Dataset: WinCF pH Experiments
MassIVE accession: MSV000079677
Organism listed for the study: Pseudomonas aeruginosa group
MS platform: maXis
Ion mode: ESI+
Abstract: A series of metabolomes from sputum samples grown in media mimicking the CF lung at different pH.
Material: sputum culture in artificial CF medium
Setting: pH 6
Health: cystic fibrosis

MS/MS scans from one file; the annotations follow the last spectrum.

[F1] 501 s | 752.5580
strong (>30%): 184.072 [C5H15NO4P+]
medium (5-30%): 120.963 123.111 126.059 130.063 151.169 168.067 174.144 185.079 186.077 204.083 262.127 332.281 [C18H38NO4+] 361.275 [C23H37O3+] 362.271 [C22H36NO3+] 366.135 392.278 [C23H38NO4+] 395.187 611.524 682.477 [C38H69NO7P+ loss of C5H10] 694.498 697.463
[F2] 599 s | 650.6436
strong (>30%): 264.270 [C18H34N+]
medium (5-30%): 123.113 139.144 147.119 158.104 193.193 260.291 262.252 [C18H32N+] 265.272 265.897 282.276 283.280 284.284 287.316 300.321 301.158 311.305 363.333 389.339 532.277 591.436 648.656
[F3] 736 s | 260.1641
strong (>30%): 175.063 [C10H9NO2+•] 260.164 [C16H22NO2+ (precursor)]
medium (5-30%): 53.911 115.111 [C7H15O+] 118.071 121.077 122.067 130.067 137.111 143.086 [C11H11+] 147.066 160.119 162.054 [C9H8NO2+ loss of C7H14] 174.054 [C10H8NO2+ loss of C6H14] 176.068 184.095 188.070 [C11H10NO2+ loss of C5H12] 189.078 [C11H11NO2+•] 198.087 204.094 218.114 242.234
[F4] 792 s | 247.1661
strong (>30%): 124.087 [C6H10N3+] 148.087 [C8H10N3+ loss of C4H9N3]
medium (5-30%): 106.029 107.059 [C6H7N2+] 109.095 119.966 123.082 125.087 131.060 [C8H7N2+] 137.085 149.122 150.105 159.069 160.114 163.097 [C8H11N4+ loss of C4H8N2] 165.119 168.063 172.097 187.093 188.120 204.128 230.144

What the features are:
F1 (752.5580): Composition C43H79NO7P+; not identified further. Class: Glycerophospholipids.
F2 (650.6436): Cer 18:1;O2/24:0, C42H83NO3, [M+H]+; ceramide by its class-specific fragments.
F3 (260.1641): C16H22NO2+; most likely C16H21NO2 as [M+H]+. No structure assigned.
Chance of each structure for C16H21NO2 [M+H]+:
37% 2-heptyl-3-hydroxy-4(1H)-Quinolone, CCCCCCCc1nc2ccccc2c(O)c1O
63% something else
F4 (247.1661): Composition C12H19N6+; not identified further.
